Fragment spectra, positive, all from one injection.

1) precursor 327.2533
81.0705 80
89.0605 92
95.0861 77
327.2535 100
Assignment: Ion formula C19H35O4+; adduct and structure open. (p = 0.96). Retention time: 321 s. CE 25.
Annotated peaks: m/z 81.0705 C6H9+; m/z 95.0861 C7H11+; m/z 327.2535 C19H35O4+ (precursor)
Ranked candidates: bempedoic acid, CC(C)(CCCCCC(O)CCCCCC(C)(C)C(=O)O)C(=O)O as [M+H-H2O]+ 0.27; 1,2-dihydroxyheptadec-16-yn-4-yl acetate, C#CCCCCCCCCCCCC(CC(O)CO)OC(C)=O as [M+H]+ 0.05; Avocadyne Acetate, C#CCCCCCCCCCCCC(O)CC(O)COC(C)=O as [M+H]+ 0.05; Avocadyne 2-acetate, C#CCCCCCCCCCCCC(O)CC(CO)OC(C)=O as [M+H]+ 0.04; not listed 0.59

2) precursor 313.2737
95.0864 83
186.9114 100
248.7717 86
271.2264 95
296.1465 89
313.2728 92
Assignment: Unknown. Retention time: 352 s. CE 25.

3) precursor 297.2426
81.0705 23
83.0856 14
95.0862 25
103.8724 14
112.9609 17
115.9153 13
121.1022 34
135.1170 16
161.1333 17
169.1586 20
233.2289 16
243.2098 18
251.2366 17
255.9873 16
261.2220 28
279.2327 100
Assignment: Ion formula C18H33O3+; adduct and structure open. (p = 1.00). Retention time: 347 s. CE 25.
Annotated peaks: m/z 81.0705 C6H9+; m/z 83.0856 C6H11+; m/z 95.0862 C7H11+; m/z 121.1022 C9H13+ loss of C9H20O3; m/z 135.1170 C10H15+ loss of C8H18O3; m/z 161.1333 C12H17+ loss of C6H16O3; m/z 169.1586 C11H21O+ loss of C7H12O2; m/z 261.2220 C18H29O+ loss of 2 H2O; m/z 279.2327 C18H31O2+ loss of H2O

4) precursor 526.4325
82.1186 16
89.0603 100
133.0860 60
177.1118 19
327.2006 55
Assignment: Likely formula C27H56O8 ([M+NH4]+, ion C27H60NO8+). Likely class: Organooxygen compounds. (p = 0.98). Retention time: 319 s. CE 25.
Ranked candidates for C27H56O8 [M+NH4]+: CCCCCCCCCCCCCOCCOCCOCCOCCOCCOCCOCCO 0.19; CCCCCCCCCCCC(C)OCCOCCOCCOCCOCCOCCOCCO (in silico) 0.10; not listed 0.71

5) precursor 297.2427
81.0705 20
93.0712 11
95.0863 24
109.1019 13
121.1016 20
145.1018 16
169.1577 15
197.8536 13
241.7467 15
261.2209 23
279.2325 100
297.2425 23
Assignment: Ion formula C18H33O3+; adduct and structure open. (p = 1.00). Retention time: 322 s. CE 25.
Annotated peaks: m/z 81.0705 C6H9+; m/z 93.0712 C7H9+; m/z 95.0863 C7H11+; m/z 109.1019 C8H13+ loss of C10H20O3; m/z 121.1016 C9H13+ loss of C9H20O3; m/z 145.1018 C11H13+ loss of C7H20O3; m/z 279.2325 C18H31O2+ loss of H2O; m/z 297.2425 C18H33O3+ (precursor)

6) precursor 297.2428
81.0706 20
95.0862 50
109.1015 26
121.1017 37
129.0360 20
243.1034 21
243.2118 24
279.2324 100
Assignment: Ion formula C18H33O3+; adduct and structure open. (p = 1.00). Retention time: 371 s. CE 25.
Annotated peaks: m/z 81.0706 C6H9+; m/z 95.0862 C7H11+; m/z 109.1015 C8H13+ loss of C10H20O3; m/z 121.1017 C9H13+ loss of C9H20O3; m/z 243.2118 C18H27+ loss of 3 H2O; m/z 279.2324 C18H31O2+ loss of H2O

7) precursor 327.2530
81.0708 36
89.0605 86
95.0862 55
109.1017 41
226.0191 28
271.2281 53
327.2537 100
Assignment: Ion formula C19H35O4+; adduct and structure open. (p = 1.00). Retention time: 337 s. CE 25.
Annotated peaks: m/z 81.0708 C6H9+; m/z 95.0862 C7H11+; m/z 109.1017 C8H13+; m/z 271.2281 C16H31O3+ loss of C3H4O; m/z 327.2537 C19H35O4+ (precursor)

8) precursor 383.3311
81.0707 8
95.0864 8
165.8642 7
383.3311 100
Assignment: Ion formula C27H43O+; adduct and structure open. Likely class: Steroids and steroid derivatives. (p = 0.91). Retention time: 305 s. CE 25.
Annotated peaks: m/z 81.0707 C6H9+; m/z 95.0864 C7H11+; m/z 383.3311 C27H43O+ (precursor)
Ranked candidates: 3,5-cholestadien-7-one, CC(C)CCCC(C)C1CCC2C3C(=O)C=C4C=CCCC4(C)C3CCC12C as [M+H]+ 0.42; CC(C)CCCC(C)C1CCC2C3C(C=O)=C4C=CCCC4(C)C3CCC12C as [M+H]+ 0.10; cholestan-6-oxo-3,5-diol (LMST01010126), CC(C)CCCC(C)C1CCC2C3CC(=O)C4(O)CC(O)CCC4(C)C3CCC12C as [M+H-2H2O]+ 0.04; not listed 0.44

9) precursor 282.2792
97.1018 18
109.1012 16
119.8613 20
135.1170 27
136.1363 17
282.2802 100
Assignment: Ion formula C18H36NO+; adduct and structure open. (p = 1.00). Retention time: 340 s. CE 25.
Annotated peaks: m/z 97.1018 C7H13+ loss of C11H23NO; m/z 109.1012 C8H13+ loss of C10H23NO; m/z 135.1170 C10H15+ loss of C8H21NO; m/z 282.2802 C18H36NO+ (precursor)

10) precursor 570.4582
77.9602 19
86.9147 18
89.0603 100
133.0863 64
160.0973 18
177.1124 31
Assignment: Likely formula C29H60O9 ([M+NH4]+, ion C29H64NO9+). Likely class: Organooxygen compounds. (p = 0.92). Retention time: 337 s. CE 25.
Annotated peaks: m/z 89.0603 C4H9O2+; m/z 133.0863 C6H13O3+; m/z 160.0973 C7H14NO3+; m/z 177.1124 C8H17O4+
Ranked candidates for C29H60O9 [M+NH4]+: CCCCCCCCCCCC(C)OCCOCCOCCOCCOCCOCCOCCOCCO 0.26; CCCCCCCCCCCCCOCCOCCOCCOCCOCCOCCOCCOCCO 0.14; CCCCCCCCCCC(CC)OCCOCCOCCOCCOCCOCCOCCOCCO (in silico) 0.04; CCCCCCC(CCCCCC)OCCOCCOCCOCCOCCOCCOCCOCCO (in silico) 0.03; not listed 0.53

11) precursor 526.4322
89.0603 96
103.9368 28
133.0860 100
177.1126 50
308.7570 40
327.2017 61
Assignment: Likely formula C27H56O8 ([M+NH4]+, ion C27H60NO8+). Likely class: Organooxygen compounds. (p = 0.96). Retention time: 385 s. CE 25.
Ranked candidates for C27H56O8 [M+NH4]+: CCCCCCCCCCCCCOCCOCCOCCOCCOCCOCCOCCO 0.19; CCCCCCCCCCCC(C)OCCOCCOCCOCCOCCOCCOCCO (in silico) 0.10; not listed 0.71

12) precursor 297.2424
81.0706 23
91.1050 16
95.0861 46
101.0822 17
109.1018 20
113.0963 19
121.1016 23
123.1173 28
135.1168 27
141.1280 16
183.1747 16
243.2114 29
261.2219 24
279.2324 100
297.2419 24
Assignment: Ion formula C18H33O3+; adduct and structure open. (p = 1.00). Retention time: 355 s. CE 25.
Annotated peaks: m/z 81.0706 C6H9+; m/z 95.0861 C7H11+; m/z 109.1018 C8H13+ loss of C10H20O3; m/z 113.0963 C7H13O+ loss of C11H20O2; m/z 121.1016 C9H13+ loss of C9H20O3; m/z 123.1173 C9H15+ loss of C9H18O3; m/z 135.1168 C10H15+ loss of C8H18O3; m/z 141.1280 C9H17O+ loss of C9H16O2; m/z 183.1747 C12H23O+ loss of C6H10O2; m/z 243.2114 C18H27+ loss of 3 H2O; m/z 261.2219 C18H29O+ loss of 2 H2O; m/z 279.2324 C18H31O2+ loss of H2O; m/z 297.2419 C18H33O3+ (precursor)

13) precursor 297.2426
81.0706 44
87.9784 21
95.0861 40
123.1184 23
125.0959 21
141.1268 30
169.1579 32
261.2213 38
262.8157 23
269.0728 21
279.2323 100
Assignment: Likely formula C18H32O3 ([M+H]+, ion C18H33O3+). (p = 0.91). Retention time: 338 s. CE 25.
Annotated peaks: m/z 81.0706 C6H9+; m/z 95.0861 C7H11+; m/z 123.1184 C9H15+ loss of C9H18O3; m/z 125.0959 C8H13O+ loss of C10H20O2; m/z 279.2323 C18H31O2+ loss of H2O

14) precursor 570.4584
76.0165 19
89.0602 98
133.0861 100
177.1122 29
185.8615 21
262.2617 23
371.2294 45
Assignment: Likely formula C29H60O9 ([M+NH4]+, ion C29H64NO9+). Likely class: Organooxygen compounds. (p = 0.93). Retention time: 316 s. CE 25.
Annotated peaks: m/z 89.0602 C4H9O2+; m/z 133.0861 C6H13O3+; m/z 177.1122 C8H17O4+; m/z 371.2294 C16H35O9+ loss of C13H29N
Ranked candidates for C29H60O9 [M+NH4]+: CCCCCCCCCCCC(C)OCCOCCOCCOCCOCCOCCOCCOCCO 0.26; CCCCCCCCCCCCCOCCOCCOCCOCCOCCOCCOCCOCCO 0.14; CCCCCCCCCCC(CC)OCCOCCOCCOCCOCCOCCOCCOCCO (in silico) 0.04; CCCCCCC(CCCCCC)OCCOCCOCCOCCOCCOCCOCCOCCO (in silico) 0.03; not listed 0.53

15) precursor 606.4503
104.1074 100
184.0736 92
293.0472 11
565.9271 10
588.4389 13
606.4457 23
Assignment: [M+H]+ of LPC 24:1, C32H64NO7P (rule-based lipid annotation). Retention time: 327 s. CE 25.
Annotated peaks: m/z 104.1074 C5H14NO+; m/z 184.0736 C5H15NO4P+; m/z 606.4457 C32H65NO7P+ (precursor)

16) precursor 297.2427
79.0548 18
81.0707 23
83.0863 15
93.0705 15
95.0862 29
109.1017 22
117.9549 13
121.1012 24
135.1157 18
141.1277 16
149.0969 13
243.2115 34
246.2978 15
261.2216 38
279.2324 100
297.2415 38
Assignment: Ion formula C18H33O3+; adduct and structure open. (p = 1.00). Retention time: 378 s. CE 25.
Annotated peaks: m/z 79.0548 C6H7+; m/z 81.0707 C6H9+; m/z 83.0863 C6H11+; m/z 93.0705 C7H9+; m/z 95.0862 C7H11+; m/z 109.1017 C8H13+ loss of C10H20O3; m/z 121.1012 C9H13+ loss of C9H20O3; m/z 141.1277 C9H17O+ loss of C9H16O2; m/z 149.0969 C10H13O+ loss of C8H20O2; m/z 243.2115 C18H27+ loss of 3 H2O; m/z 261.2216 C18H29O+ loss of 2 H2O; m/z 279.2324 C18H31O2+ loss of H2O; m/z 297.2415 C18H33O3+ (precursor)

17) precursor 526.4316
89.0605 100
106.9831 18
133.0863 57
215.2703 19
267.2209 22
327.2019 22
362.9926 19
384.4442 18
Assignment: Ion formula C27H60NO8+; adduct and structure open. Likely class: Organooxygen compounds. (p = 0.98). Retention time: 352 s. CE 25.
Annotated peaks: m/z 327.2019 C14H31O8+ loss of C13H29N

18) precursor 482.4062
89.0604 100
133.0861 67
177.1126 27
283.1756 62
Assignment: Likely formula C25H52O7 ([M+NH4]+, ion C25H56NO7+). Likely class: Organooxygen compounds. (p = 0.93). Retention time: 317 s. CE 25.
Annotated peaks: m/z 283.1756 C12H27O7+ loss of C13H29N
Ranked candidates for C25H52O7 [M+NH4]+: CCCCCCCCCCCCCOCCOCCOCCOCCOCCOCCO 0.28; CCCCCCCCCCCC(C)OCCOCCOCCOCCOCCOCCO (in silico) 0.06; not listed 0.66

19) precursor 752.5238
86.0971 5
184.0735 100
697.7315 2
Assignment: Lipid: PC 34:5 (C42H74NO8P, [M+H]+). Retention time: 383 s. CE 25.
Annotated peaks: m/z 86.0971 C5H12N+; m/z 184.0735 C5H15NO4P+

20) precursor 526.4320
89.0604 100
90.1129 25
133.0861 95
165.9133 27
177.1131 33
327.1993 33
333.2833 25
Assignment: Likely formula C27H56O8 ([M+NH4]+, ion C27H60NO8+). Likely class: Organooxygen compounds. (p = 0.95). Retention time: 360 s. CE 25.
Ranked candidates for C27H56O8 [M+NH4]+: CCCCCCCCCCCCCOCCOCCOCCOCCOCCOCCOCCO 0.19; CCCCCCCCCCCC(C)OCCOCCOCCOCCOCCOCCOCCO (in silico) 0.10; not listed 0.71

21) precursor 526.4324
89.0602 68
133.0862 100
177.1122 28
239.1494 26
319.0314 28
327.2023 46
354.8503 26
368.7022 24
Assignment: Likely formula C27H56O8 ([M+NH4]+, ion C27H60NO8+). Likely class: Organooxygen compounds. (p = 0.95). Retention time: 368 s. CE 25.
Annotated peaks: m/z 239.1494 C10H23O6+; m/z 327.2023 C14H31O8+ loss of C13H29N
Ranked candidates for C27H56O8 [M+NH4]+: CCCCCCCCCCCCCOCCOCCOCCOCCOCCOCCOCCO 0.19; CCCCCCCCCCCC(C)OCCOCCOCCOCCOCCOCCOCCO (in silico) 0.10; not listed 0.71

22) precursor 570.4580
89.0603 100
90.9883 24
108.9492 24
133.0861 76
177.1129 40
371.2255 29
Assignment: Likely formula C29H60O9 ([M+NH4]+, ion C29H64NO9+). Likely class: Organooxygen compounds. (p = 0.93). Retention time: 355 s. CE 25.
Annotated peaks: m/z 89.0603 C4H9O2+; m/z 133.0861 C6H13O3+; m/z 177.1129 C8H17O4+
Ranked candidates for C29H60O9 [M+NH4]+: CCCCCCCCCCCC(C)OCCOCCOCCOCCOCCOCCOCCOCCO 0.26; CCCCCCCCCCCCCOCCOCCOCCOCCOCCOCCOCCOCCO 0.14; CCCCCCCCCCC(CC)OCCOCCOCCOCCOCCOCCOCCOCCO (in silico) 0.04; CCCCCCC(CCCCCC)OCCOCCOCCOCCOCCOCCOCCOCCO (in silico) 0.03; not listed 0.53

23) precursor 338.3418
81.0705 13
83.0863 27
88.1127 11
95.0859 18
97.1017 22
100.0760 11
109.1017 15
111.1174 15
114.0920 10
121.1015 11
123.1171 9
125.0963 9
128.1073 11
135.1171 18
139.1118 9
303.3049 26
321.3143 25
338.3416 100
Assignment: Likely formula C22H43NO ([M+H]+, ion C22H44NO+). Likely class: Fatty Acyls. (p = 0.95). Retention time: 340 s. CE 25.
Annotated peaks: m/z 81.0705 C6H9+; m/z 83.0863 C6H11+; m/z 88.1127 C5H14N+; m/z 95.0859 C7H11+; m/z 97.1017 C7H13+; m/z 100.0760 C5H10NO+; m/z 109.1017 C8H13+; m/z 111.1174 C8H15+; m/z 114.0920 C6H12NO+; m/z 121.1015 C9H13+; m/z 123.1171 C9H15+; m/z 125.0963 C8H13O+; m/z 128.1073 C7H14NO+; m/z 135.1171 C10H15+; m/z 139.1118 C9H15O+ loss of C13H29N; m/z 338.3416 C22H44NO+ (precursor)

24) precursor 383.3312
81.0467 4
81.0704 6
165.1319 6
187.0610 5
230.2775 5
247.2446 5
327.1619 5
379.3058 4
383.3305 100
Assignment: Not annotated. Retention time: 383 s. CE 25.

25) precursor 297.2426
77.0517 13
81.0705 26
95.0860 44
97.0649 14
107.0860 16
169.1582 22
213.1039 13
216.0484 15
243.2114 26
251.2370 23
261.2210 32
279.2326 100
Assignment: Ion formula C18H33O3+; adduct and structure open. (p = 1.00). Retention time: 330 s. CE 25.
Annotated peaks: m/z 81.0705 C6H9+; m/z 95.0860 C7H11+; m/z 97.0649 C6H9O+; m/z 107.0860 C8H11+ loss of C10H22O3; m/z 243.2114 C18H27+ loss of 3 H2O; m/z 279.2326 C18H31O2+ loss of H2O

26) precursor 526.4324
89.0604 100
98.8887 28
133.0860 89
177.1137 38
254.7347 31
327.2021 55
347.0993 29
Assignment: Likely formula C27H56O8 ([M+NH4]+, ion C27H60NO8+). Likely class: Organooxygen compounds. (p = 0.95). Retention time: 377 s. CE 25.
Annotated peaks: m/z 327.2021 C14H31O8+ loss of C13H29N
Ranked candidates for C27H56O8 [M+NH4]+: CCCCCCCCCCCCCOCCOCCOCCOCCOCCOCCOCCO 0.19; CCCCCCCCCCCC(C)OCCOCCOCCOCCOCCOCCOCCO (in silico) 0.10; not listed 0.71

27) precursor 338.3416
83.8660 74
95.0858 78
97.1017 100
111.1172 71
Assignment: Ion formula C22H44NO+; adduct and structure open. (p = 1.00). Retention time: 354 s. CE 25.
Annotated peaks: m/z 95.0858 C7H11+; m/z 97.1017 C7H13+; m/z 111.1172 C8H15+

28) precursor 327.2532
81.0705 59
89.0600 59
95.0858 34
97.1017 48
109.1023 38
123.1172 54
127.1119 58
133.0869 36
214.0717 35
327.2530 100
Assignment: Ion formula C19H35O4+; adduct and structure open. (p = 1.00). Retention time: 345 s. CE 25.
Annotated peaks: m/z 81.0705 C6H9+; m/z 95.0858 C7H11+; m/z 97.1017 C7H13+; m/z 109.1023 C8H13+; m/z 123.1172 C9H15+; m/z 127.1119 C8H15O+; m/z 327.2530 C19H35O4+ (precursor)

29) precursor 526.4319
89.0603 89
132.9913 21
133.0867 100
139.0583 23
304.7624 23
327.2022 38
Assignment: Likely formula C27H56O8 ([M+NH4]+, ion C27H60NO8+). Likely class: Organooxygen compounds. (p = 0.96). Retention time: 336 s. CE 25.
Annotated peaks: m/z 327.2022 C14H31O8+ loss of C13H29N
Ranked candidates for C27H56O8 [M+NH4]+: CCCCCCCCCCCCCOCCOCCOCCOCCOCCOCCOCCO 0.30; CC(C)CCCCCCCCCCOCCOCCOCCOCCOCCOCCOCCO 0.07; CCCCCCCCCCCC(C)OCCOCCOCCOCCOCCOCCOCCO (in silico) 0.04; not listed 0.59

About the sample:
Sample origin: Homo sapiens
Instrument: Thermo Q Exactive Orbitrap
Run details: strain: RCC4; medium: DMEM with 10% fetal bovine serum; method: positive ion mode; extract: methanol-chloroform lipid extraction; material: renal cancer cells; genotype: STBD1 knockdown (shSTBD1)
Project: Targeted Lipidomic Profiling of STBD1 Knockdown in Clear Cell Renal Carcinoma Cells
